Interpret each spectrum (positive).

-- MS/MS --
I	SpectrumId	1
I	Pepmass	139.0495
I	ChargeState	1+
1) 94.028	4 "C5H4NO+ loss of CH3NO"
2) 95.045	4
3) 112.038	4 "C5H6NO2+ loss of HCN"
4) 121.040	14 "C6H5N2O+ loss of H2O"
5) 121.062	6
6) 122.007	4
7) 139.049	100 "C6H7N2O2+ (precursor)"
Assignment: C6H7N2O2+; most likely C6H6N2O2 as [M+H]+. No structure assigned. Confidence 0.95. Observed at 0.4 min.
Chance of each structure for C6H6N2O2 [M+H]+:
  2-aminonicotinic acid, Nc1ncccc1C(=O)O 0.21
  2-cyanoethyl-isoxazolin-5-one, N#CCCC1=NOC(=O)C1 0.14
  6-aminonicotinic acid, Nc1ccc(C(=O)O)cn1 0.04
  3-methanimidoyl-1H-pyridine-2,4-dione, N=CC1C(=O)C=CNC1=O 0.04
  1H-1,3-diazepine-5-carboxylic acid, O=C(O)C1=CN=CNC=C1 0.04
  not listed 0.53

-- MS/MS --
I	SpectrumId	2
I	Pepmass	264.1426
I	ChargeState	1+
1) 86.097	3
2) 126.056	2
3) 128.111	5
4) 131.057	4
5) 132.103	3
6) 140.109	3
7) 144.065	2
8) 144.983	3
9) 157.084	3
10) 174.111	5 "C8H16NO3+ loss of C3H6O3"
11) 182.117	5 "C10H16NO2+ loss of CH6O4"
12) 190.069	5 "C7H12NO5+ loss of C4H10O"
13) 200.126	26 "C10H18NO3+ loss of CH2O2 + H2O"
14) 201.134	5
15) 214.089	3
16) 218.138	15 "C10H20NO4+ loss of CH2O2"
17) 228.126	12
18) 242.173	3
19) 246.132	100 "C11H20NO5+ loss of H2O"
20) 247.134	7
21) 248.131	2
22) 264.144	38 "C11H22NO6+ (precursor)"
Assignment: C11H22NO6+; most likely C11H21NO6 as [M+H]+. No structure assigned. Confidence 0.96. Observed at 0.9 min.
Chance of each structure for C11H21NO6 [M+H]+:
  CC(C)CC(NCC(=O)C(O)C(O)CO)C(=O)O 0.19
  CC(C)CC(NCC1(O)OCC(O)C1O)C(=O)O (in silico) 0.11
  CCC(C)C(NCC(=O)C(O)C(O)CO)C(=O)O 0.04
  not listed 0.66

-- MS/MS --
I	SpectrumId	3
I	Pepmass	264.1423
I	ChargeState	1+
1) 80.086	3
2) 84.087	2
3) 126.056	2
4) 131.056	5
5) 132.107	3
6) 133.037	3
7) 153.088	3
8) 159.002	3
9) 166.085	4 "C9H12NO2+ loss of C2H10O4"
10) 171.039	2
11) 182.116	5 "C10H16NO2+ loss of CH6O4"
12) 200.127	38 "C10H18NO3+ loss of CH2O2 + H2O"
13) 201.135	5
14) 210.104	3
15) 218.136	22 "C10H20NO4+ loss of CH2O2"
16) 219.143	3
17) 228.121	15 "C11H18NO4+ loss of 2 H2O"
18) 237.036	2
19) 243.148	3
20) 246.131	100 "C11H20NO5+ loss of H2O"
21) 247.137	13
22) 264.142	37 "C11H22NO6+ (precursor)"
Assignment: C11H22NO6+; most likely C11H21NO6 as [M+H]+. No structure assigned. Class: Carboxylic acids and derivatives. Confidence 0.96. Observed at 0.9 min.
Chance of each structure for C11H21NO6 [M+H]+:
  CC(C)CC(NCC(=O)C(O)C(O)CO)C(=O)O 0.19
  CC(C)CC(NCC1(O)OCC(O)C1O)C(=O)O (in silico) 0.11
  CCC(C)C(NCC(=O)C(O)C(O)CO)C(=O)O 0.04
  not listed 0.66

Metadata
Organism or sample type: Mus musculus
MS platform: maXis
Preparation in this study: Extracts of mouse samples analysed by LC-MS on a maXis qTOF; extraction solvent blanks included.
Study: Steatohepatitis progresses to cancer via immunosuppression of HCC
